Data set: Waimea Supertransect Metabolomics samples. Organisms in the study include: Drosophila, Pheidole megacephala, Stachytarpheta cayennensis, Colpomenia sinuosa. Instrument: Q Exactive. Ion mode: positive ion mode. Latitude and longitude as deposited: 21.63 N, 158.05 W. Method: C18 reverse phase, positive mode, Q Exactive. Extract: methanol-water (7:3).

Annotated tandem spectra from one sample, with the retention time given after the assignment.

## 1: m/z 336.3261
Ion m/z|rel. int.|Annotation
95.086|999|C7H11+
319.299|863|
81.070|755|C6H9+
109.102|553|C8H13+
83.086|528|C6H11+
97.102|459|C7H13+
301.289|365|C22H37+ loss of H2O + NH3
121.101|340|C9H13+
336.326|297|C22H42NO+ precursor
123.117|296|C9H15+
135.117|288|C10H15+
133.101|222|C10H13+
90.977|211|
111.117|207|C8H15+
93.070|176|C7H9+
107.086|174|C8H11+
137.132|161|C10H17+ loss of C12H25NO
149.133|145|C11H17+ loss of C11H25NO
## 2: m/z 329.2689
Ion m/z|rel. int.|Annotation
121.101|999|C9H13+
219.211|843|C16H27+ loss of C3H10O4
135.117|793|C10H15+ loss of C9H22O4
81.071|777|C6H9+
237.221|718|C16H29O+ loss of C3H8O3
311.258|705|C19H35O3+ loss of H2O
95.086|665|C7H11+
83.086|597|C6H11+
97.102|468|C7H13+
93.070|401|C7H9+
149.133|392|C11H17+ loss of C8H20O4
107.086|391|C8H11+
109.102|374|C8H13+
123.117|295|C9H15+
137.133|256|C10H17+ loss of C9H20O4
79.055|214|C6H7+
97.065|202|C6H9O+
163.148|161|C12H19+ loss of C7H18O4
## 3: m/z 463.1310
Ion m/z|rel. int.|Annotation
299.062|999|C16H13NO3S+•
225.043|665|
223.064|632|
355.070|207|C19H10F3N2O2+ loss of C4H12OS
281.051|192|C16H11NO2S+•
285.010|170|
167.056|152|
91.058|135|C4H11S+
227.022|120|
283.031|118|
149.045|117|
297.082|48|
359.029|43|
227.070|34|
266.999|33|
## 4: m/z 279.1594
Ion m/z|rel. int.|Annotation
205.086|999|C12H13O3+ loss of C4H10O
223.097|946|C12H15O4+ loss of C4H8
219.057|69|
190.063|48|
279.160|41|C16H23O4+ precursor
## 5: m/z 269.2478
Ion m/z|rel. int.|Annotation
109.102|999|C8H13+ loss of C9H20O2
123.117|737|C9H15+ loss of C8H18O2
137.133|391|C10H17+ loss of C7H16O2
95.086|310|C7H11+ loss of C10H22O2
121.101|270|C9H13+ loss of C8H20O2
149.133|250|
83.086|248|C6H11+ loss of C11H22O2
81.070|230|C6H9+ loss of C11H24O2
191.180|202|C14H23+ loss of C3H10O2
127.112|187|C8H15O+ loss of C9H18O
135.117|180|C10H15+ loss of C7H18O2
97.102|177|C7H13+ loss of C10H20O2
111.117|174|C8H15+ loss of C9H18O2
233.226|170|C17H29+ loss of 2 H2O
163.148|166|
107.086|138|C8H11+ loss of C9H22O2
177.164|124|
269.248|106|C17H33O2+ precursor
## 6: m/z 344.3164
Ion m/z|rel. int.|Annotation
92.071|999|C3H10NO2+
326.305|879|C20H40NO2+ loss of H2O
344.316|131|C20H42NO3+ precursor
327.289|54|
95.086|40|C7H11+

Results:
1 (336.3261): Likely formula C22H41NO ([M+H]+, ion C22H42NO+). Confidence 0.95. Retention time: 9.7 min.
2 (329.2689): Likely formula C19H36O4 ([M+H]+, ion C19H37O4+). Likely class: Glycerolipids. Confidence 0.99. Retention time: 7.2 min.
3 (463.1310): [M+H-2H2O]+ of C23H25F3N2O5S; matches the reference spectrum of CC1CN(c2ccc(OC(F)(F)F)cc2)CC(C)N1S(=O)(=O)c1cccc2c1CC(C(=O)O)C2. Retention time: 7.8 min.
4 (279.1594): Likely formula C16H22O4 ([M+H]+, ion C16H23O4+). Retention time: 9.8 min.
Structure candidates for C16H22O4 [M+H]+, most likely first: COc1cc(O)c(CC=C(C)C)c(O)c1C(=O)C(C)C, p=0.14 | CCC(C)C(=O)c1c(O)cc(O)c(CC=C(C)C)c1O, p=0.07 | COc1cc(O)c2c(c1C(=O)C(C)C)OC(C)(C)CC2, p=0.06 | CC(C)=CCc1c(O)cc(O)c(C(=O)CC(C)C)c1O, p=0.05 | COc1cc(O)c(C(=O)C(C)C)c(O)c1CC=C(C)C, p=0.05 | other, p=0.63
5 (269.2478): Likely formula C17H32O2 ([M+H]+, ion C17H33O2+). Retention time: 6.6 min.
6 (344.3164): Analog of Thr-C17:0 (CCCCCCCCCCCCCCCCC(=O)NC(C(=O)O)C(C)O); mass difference -27.9949, -CO. Likely C20H41NO3, observed as [M+H]+. The scaffold is a hypothesis. Retention time: 7.2 min.
